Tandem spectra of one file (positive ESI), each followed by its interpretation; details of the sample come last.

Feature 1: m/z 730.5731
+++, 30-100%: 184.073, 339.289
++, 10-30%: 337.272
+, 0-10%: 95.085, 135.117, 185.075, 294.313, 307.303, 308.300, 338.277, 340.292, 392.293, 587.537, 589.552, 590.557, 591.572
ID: The ion is C41H81NO7P+. Observed at 481 s.
Peaks: 184.073 = C5H15NO4P+; 337.272 = C21H37O3+; 339.289 = C21H39O3+

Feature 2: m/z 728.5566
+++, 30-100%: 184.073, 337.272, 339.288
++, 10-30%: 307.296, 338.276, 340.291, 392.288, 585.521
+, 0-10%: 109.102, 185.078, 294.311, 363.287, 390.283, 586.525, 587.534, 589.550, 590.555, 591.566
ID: The ion is C41H79NO7P+. Observed at 488 s.
Peaks: 109.102 = C8H13+; 184.073 = C5H15NO4P+; 337.272 = C21H37O3+; 339.288 = C21H39O3+; 585.521 = C39H69O3+

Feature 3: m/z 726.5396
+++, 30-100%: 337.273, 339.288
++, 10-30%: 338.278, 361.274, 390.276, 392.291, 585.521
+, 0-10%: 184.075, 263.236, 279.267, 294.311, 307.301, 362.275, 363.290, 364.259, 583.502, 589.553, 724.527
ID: The ion is C41H77NO7P+. Observed at 435 s.
Peaks: 184.075 = C12H10NO+; 263.236 = C18H31O+; 279.267 = C19H35O+; 337.273 = C21H37O3+; 339.288 = C21H39O3+; 361.274 = C23H37O3+; 363.290 = C23H39O3+; 364.259 = C18H39NO4P+; 390.276 = C20H41NO4P+; 392.291 = C20H43NO4P+; 585.521 = C39H69O3+; 589.553 = C39H73O3+

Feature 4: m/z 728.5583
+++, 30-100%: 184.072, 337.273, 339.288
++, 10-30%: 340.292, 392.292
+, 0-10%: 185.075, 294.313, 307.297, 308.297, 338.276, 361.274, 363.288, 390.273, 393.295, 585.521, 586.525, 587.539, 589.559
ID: The ion is C41H79NO7P+. Observed at 477 s.
Peaks: 184.072 = C5H15NO4P+; 337.273 = C21H37O3+; 339.288 = C21H39O3+; 392.292 = C20H43NO4P+; 585.521 = C39H69O3+; 587.539 = C39H71O3+

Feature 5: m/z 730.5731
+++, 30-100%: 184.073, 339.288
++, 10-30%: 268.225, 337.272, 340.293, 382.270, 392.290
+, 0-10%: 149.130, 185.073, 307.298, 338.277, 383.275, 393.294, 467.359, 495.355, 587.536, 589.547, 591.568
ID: The ion is C41H81NO7P+. Observed at 440 s.
Peaks: 184.073 = C5H15NO4P+; 307.298 = C21H39O+; 337.272 = C21H37O3+; 339.288 = C21H39O3+; 382.270 = C18H41NO5P+; 392.290 = C20H43NO4P+; 591.568 = C39H75O3+

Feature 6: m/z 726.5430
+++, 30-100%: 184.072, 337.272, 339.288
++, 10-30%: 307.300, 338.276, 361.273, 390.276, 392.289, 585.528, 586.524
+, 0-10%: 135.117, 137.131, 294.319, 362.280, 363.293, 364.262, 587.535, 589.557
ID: The ion is C41H77NO7P+. Observed at 481 s.
Peaks: 135.117 = C10H15+; 337.272 = C21H37O3+; 339.288 = C21H39O3+; 361.273 = C23H37O3+; 364.262 = C25H34NO+; 390.276 = C20H41NO4P+

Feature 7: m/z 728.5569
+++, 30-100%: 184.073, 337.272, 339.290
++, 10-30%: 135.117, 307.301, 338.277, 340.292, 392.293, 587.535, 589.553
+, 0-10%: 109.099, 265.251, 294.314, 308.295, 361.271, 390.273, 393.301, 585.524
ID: The ion is C41H79NO7P+. Observed at 436 s.
Peaks: 135.117 = C10H15+; 184.073 = C5H15NO4P+; 294.314 = C20H40N+; 308.295 = C20H38NO+; 337.272 = C21H37O3+; 339.290 = C21H39O3+; 392.293 = C27H38NO+; 585.524 = C39H69O3+; 589.553 = C39H73O3+

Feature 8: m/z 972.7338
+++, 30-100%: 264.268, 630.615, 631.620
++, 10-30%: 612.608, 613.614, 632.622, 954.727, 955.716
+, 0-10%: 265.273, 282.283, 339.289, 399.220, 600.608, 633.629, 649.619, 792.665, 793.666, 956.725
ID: Likely formula C54H101NO13 ([M+H]+, ion C54H102NO13+). Likely class: Sphingolipids. Observed at 484 s.
Peaks: 264.268 = C18H34N+; 612.608 = C42H78NO+; 613.614 = C42H79NO+•; 630.615 = C42H80NO2+; 793.666 = C52H89O5+

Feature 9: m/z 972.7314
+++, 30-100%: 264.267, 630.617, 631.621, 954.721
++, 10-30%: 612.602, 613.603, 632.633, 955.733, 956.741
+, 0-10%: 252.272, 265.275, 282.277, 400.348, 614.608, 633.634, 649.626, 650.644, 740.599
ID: Likely formula C54H101NO13 ([M+H]+, ion C54H102NO13+). Observed at 453 s.
Peaks: 264.267 = C18H34N+; 630.617 = C42H80NO2+; 632.633 = C42H82NO2+; 650.644 = C42H84NO3+; 740.599 = C43H82NO8+; 954.721 = C54H100NO12+ (loss of H2O); 955.733 = C54H101NO12+•

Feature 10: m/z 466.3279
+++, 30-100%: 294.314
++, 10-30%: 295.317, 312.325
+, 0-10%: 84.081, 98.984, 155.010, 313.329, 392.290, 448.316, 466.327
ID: Likely formula C23H48NO6P ([M+H]+, ion C23H49NO6P+). Likely class: Glycerophospholipids. Observed at 458 s.
Peaks: 155.010 = C3H8O5P+; 294.314 = C20H40N+; 312.325 = C20H42NO+; 466.327 = C23H49NO6P+ (precursor)
Chance of each structure for C23H48NO6P [M+H]+: 0.09 CCCCCCCCC=CCCCCCCCCNCCOP(=O)(O)OCC(O)CO (in silico); 0.91 something else

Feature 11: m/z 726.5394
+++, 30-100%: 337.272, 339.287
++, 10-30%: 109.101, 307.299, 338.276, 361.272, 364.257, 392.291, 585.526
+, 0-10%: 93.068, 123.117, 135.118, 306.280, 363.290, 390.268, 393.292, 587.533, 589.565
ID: The ion is C41H77NO7P+. Observed at 432 s.
Peaks: 109.101 = C8H13+; 123.117 = C9H15+; 307.299 = C21H39O+; 337.272 = C21H37O3+; 361.272 = C23H37O3+; 363.290 = C23H39O3+; 392.291 = C20H43NO4P+

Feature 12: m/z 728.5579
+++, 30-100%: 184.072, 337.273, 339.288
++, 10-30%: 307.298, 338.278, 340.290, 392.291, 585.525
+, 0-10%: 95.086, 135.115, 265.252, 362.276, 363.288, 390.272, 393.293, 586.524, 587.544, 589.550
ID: The ion is C41H79NO7P+. Observed at 489 s.
Peaks: 95.086 = C7H11+; 184.072 = C5H15NO4P+; 307.298 = C21H39O+; 337.273 = C21H37O3+; 339.288 = C21H39O3+; 363.288 = C23H39O3+; 392.291 = C20H43NO4P+

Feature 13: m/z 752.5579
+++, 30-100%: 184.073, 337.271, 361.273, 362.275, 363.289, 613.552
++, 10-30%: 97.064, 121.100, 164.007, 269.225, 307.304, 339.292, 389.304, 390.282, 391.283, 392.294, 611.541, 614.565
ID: The ion is C41H80NNaO7P+. Likely class: Glycerophospholipids. Another ion of the same compound would help confirm this. Observed at 423 s.
Peaks: 97.064 = C6H9O+; 164.007 = C2H8NNaO4P+; 337.271 = C19H38NaO3+; 339.292 = C24H37N+•; 361.273 = C23H37O3+; 363.289 = C23H39O3+; 389.304 = C25H41O3+; 391.283 = C24H39O4+; 392.294 = C27H38NO+; 613.552 = C39H74NaO3+

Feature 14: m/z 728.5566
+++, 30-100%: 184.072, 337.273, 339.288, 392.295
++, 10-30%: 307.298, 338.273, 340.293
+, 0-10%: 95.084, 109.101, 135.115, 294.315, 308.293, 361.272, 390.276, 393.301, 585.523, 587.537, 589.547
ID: The ion is C41H79NO7P+. Likely class: Glycerophospholipids. Observed at 441 s.
Peaks: 95.084 = C7H11+; 109.101 = C8H13+; 184.072 = C5H15NO4P+; 294.315 = C20H40N+; 307.298 = C21H39O+; 308.293 = C20H38NO+; 337.273 = C21H37O3+; 339.288 = C21H39O3+; 361.272 = C23H37O3+; 390.276 = C20H41NO4P+; 392.295 = C27H38NO+; 585.523 = C39H69O3+; 587.537 = C39H71O3+

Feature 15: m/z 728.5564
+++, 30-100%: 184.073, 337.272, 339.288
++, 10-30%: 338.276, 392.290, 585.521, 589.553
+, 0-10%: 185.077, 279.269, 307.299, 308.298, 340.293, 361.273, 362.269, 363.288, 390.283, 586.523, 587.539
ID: The ion is C41H79NO7P+. Likely class: Glycerophospholipids. Observed at 485 s.
Peaks: 184.073 = C5H15NO4P+; 307.299 = C21H39O+; 337.272 = C21H37O3+; 339.288 = C21H39O3+; 361.273 = C23H37O3+; 363.288 = C23H39O3+; 585.521 = C39H69O3+; 587.539 = C39H71O3+; 589.553 = C39H73O3+

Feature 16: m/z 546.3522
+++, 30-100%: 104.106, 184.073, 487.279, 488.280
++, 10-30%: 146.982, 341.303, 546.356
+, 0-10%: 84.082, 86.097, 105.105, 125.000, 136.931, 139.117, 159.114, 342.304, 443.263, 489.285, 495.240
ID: [M+Na]+ of C26H54NO7P. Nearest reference: LPC 18:0; the fit is partial. The spectrum gives chain length, not branching or attachment site. Observed at 447 s.
Peaks: 104.106 = C5H14NO+; 146.982 = C2H5NaO4P+; 341.303 = C21H41O3+; 487.279 = C23H45NaO7P+ (loss of C3H9N); 546.356 = C26H54NNaO7P+ (precursor)

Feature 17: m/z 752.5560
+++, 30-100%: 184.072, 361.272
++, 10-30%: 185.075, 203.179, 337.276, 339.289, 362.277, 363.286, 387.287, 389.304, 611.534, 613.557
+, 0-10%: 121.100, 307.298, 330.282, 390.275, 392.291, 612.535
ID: The ion is C43H79NO7P+. Observed at 487 s.
Peaks: 184.072 = C5H15NO4P+; 203.179 = C15H23+; 307.298 = C21H39O+; 337.276 = C24H35N+•; 339.289 = C21H39O3+; 361.272 = C23H37O3+; 389.304 = C25H41O3+; 390.275 = C20H41NO4P+; 392.291 = C20H43NO4P+; 612.535 = C40H70NO3+

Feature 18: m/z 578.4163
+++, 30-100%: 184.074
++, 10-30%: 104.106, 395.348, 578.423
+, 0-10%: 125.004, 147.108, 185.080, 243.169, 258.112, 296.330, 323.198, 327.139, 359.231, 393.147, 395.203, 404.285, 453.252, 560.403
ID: lysophosphatidylcholine; LPC 22:1; C30H60NO7P; [M+H]+. Observed at 498 s.
Peaks: 104.106 = C5H14NO+; 578.423 = C30H61NO7P+ (precursor)

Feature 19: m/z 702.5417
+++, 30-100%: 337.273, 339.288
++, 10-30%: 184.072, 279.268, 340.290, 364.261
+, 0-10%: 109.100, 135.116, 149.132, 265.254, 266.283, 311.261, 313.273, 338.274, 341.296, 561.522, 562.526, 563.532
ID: The ion is C39H77NO7P+. Observed at 510 s.
Peaks: 135.116 = C10H15+; 184.072 = C5H15NO4P+; 266.283 = C18H36N+; 279.268 = C19H35O+; 313.273 = C19H37O3+; 337.273 = C21H37O3+; 339.288 = C21H39O3+; 364.261 = C18H39NO4P+; 561.522 = C37H69O3+

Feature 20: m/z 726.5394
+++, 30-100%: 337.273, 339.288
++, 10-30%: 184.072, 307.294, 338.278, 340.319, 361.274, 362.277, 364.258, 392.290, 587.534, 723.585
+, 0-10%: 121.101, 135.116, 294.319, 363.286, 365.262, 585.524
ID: The ion is C41H77NO7P+. Observed at 450 s.
Peaks: 121.101 = C9H13+; 135.116 = C10H15+; 184.072 = C5H15NO4P+; 337.273 = C21H37O3+; 339.288 = C21H39O3+; 340.319 = C21H42NO2+; 361.274 = C23H37O3+; 392.290 = C24H40O4+•; 585.524 = C39H69O3+

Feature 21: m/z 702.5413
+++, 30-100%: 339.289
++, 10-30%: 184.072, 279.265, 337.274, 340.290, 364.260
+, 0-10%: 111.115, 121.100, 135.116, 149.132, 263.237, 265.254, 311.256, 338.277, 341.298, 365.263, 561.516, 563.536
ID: The ion is C39H77NO7P+. Observed at 511 s.
Peaks: 135.116 = C10H15+; 184.072 = C9H12O4+•; 339.289 = C21H39O3+; 364.260 = C18H39NO4P+; 563.536 = C37H71O3+

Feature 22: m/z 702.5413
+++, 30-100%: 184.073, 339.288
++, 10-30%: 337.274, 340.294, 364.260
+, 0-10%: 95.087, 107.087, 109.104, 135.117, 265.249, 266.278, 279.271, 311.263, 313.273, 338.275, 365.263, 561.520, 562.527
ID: The ion is C39H77NO7P+. Observed at 447 s.
Peaks: 135.117 = C10H15+; 184.073 = C5H15NO4P+; 313.273 = C19H37O3+; 339.288 = C21H39O3+; 364.260 = C18H39NO4P+

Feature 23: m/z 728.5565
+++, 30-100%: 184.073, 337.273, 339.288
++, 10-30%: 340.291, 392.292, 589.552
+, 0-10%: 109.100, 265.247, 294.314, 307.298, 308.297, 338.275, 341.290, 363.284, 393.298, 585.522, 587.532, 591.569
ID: The ion is C41H79NO7P+. Likely class: Glycerophospholipids. Observed at 454 s.
Peaks: 109.100 = C8H13+; 184.073 = C5H15NO4P+; 294.314 = C20H40N+; 337.273 = C21H37O3+; 339.288 = C21H39O3+; 392.292 = C20H43NO4P+; 585.522 = C39H69O3+; 589.552 = C39H73O3+

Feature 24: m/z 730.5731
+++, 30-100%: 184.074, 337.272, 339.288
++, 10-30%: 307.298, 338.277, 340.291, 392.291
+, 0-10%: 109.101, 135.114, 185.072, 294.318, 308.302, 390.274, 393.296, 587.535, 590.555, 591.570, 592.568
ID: The ion is C41H81NO7P+. Observed at 423 s.
Peaks: 109.101 = C8H13+; 184.074 = C5H15NO4P+; 337.272 = C21H37O3+; 339.288 = C21H39O3+; 390.274 = C20H41NO4P+; 392.291 = C20H43NO4P+; 591.570 = C39H75O3+

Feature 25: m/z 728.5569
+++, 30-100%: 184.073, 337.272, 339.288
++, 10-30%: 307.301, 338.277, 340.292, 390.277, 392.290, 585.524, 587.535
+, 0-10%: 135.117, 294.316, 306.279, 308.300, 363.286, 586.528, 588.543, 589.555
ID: The ion is C41H79NO7P+. Observed at 511 s.
Peaks: 135.117 = C10H15+; 184.073 = C5H15NO4P+; 306.279 = C20H36NO+; 337.272 = C21H37O3+; 339.288 = C21H39O3+; 392.290 = C20H43NO4P+; 585.524 = C39H69O3+; 589.555 = C39H73O3+

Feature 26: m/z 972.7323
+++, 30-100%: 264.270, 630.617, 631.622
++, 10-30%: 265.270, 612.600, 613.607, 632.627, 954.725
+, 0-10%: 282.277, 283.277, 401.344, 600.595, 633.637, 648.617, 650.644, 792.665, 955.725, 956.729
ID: Likely formula C54H101NO13 ([M+H]+, ion C54H102NO13+). Likely class: Sphingolipids. Observed at 451 s.
Peaks: 282.277 = C18H36NO+; 630.617 = C42H80NO2+; 650.644 = C42H84NO3+; 954.725 = C54H100NO12+ (loss of H2O)

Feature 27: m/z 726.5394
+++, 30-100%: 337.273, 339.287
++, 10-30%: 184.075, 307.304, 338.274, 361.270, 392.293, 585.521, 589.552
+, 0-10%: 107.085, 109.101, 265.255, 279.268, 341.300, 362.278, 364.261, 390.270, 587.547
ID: The ion is C41H77NO7P+. Observed at 437 s.
Peaks: 107.085 = C8H11+; 109.101 = C8H13+; 184.075 = C12H10NO+; 279.268 = C19H35O+; 337.273 = C21H37O3+; 364.261 = C18H39NO4P+; 585.521 = C39H69O3+; 589.552 = C39H73O3+

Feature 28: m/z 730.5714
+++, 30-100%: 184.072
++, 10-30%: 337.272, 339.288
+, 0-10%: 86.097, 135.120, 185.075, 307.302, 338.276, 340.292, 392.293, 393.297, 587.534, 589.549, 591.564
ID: The ion is C41H81NO7P+. Observed at 483 s.
Peaks: 184.072 = C5H15NO4P+; 337.272 = C21H37O3+; 339.288 = C21H39O3+; 392.293 = C27H38NO+

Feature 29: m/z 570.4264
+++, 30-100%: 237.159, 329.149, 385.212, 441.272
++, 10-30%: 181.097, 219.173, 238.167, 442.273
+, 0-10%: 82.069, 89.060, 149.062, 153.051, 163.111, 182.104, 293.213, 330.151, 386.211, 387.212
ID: Tentative: Antioxidant 1024 (C34H52N2O4, [M+NH4]+), CC(C)(C)c1cc(CCC(=O)NNC(=O)CCc2cc(C(C)(C)C)c(O)c(C(C)(C)C)c2)cc(C(C)(C)C)c1O, or a close isomer. Observed at 476 s.
Peaks: 163.111 = C11H15O+; 181.097 = C9H13N2O2+; 219.173 = C15H23O+; 237.159 = C13H21N2O2+; 238.167 = C13H22N2O2+•; 329.149 = C18H21N2O4+; 385.212 = C22H29N2O4+; 441.272 = C26H37N2O4+

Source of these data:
Organism or sample type: Homo sapiens
MS platform: maXis
Preparation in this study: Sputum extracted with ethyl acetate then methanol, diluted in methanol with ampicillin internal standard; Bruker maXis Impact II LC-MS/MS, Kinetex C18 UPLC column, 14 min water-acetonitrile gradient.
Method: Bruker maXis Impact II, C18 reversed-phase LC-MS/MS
Material: sputum
Clinical group: cystic fibrosis
Extract: ethyl acetate and methanol
Data set: Longitudinal CF Sputum Samples
Accession: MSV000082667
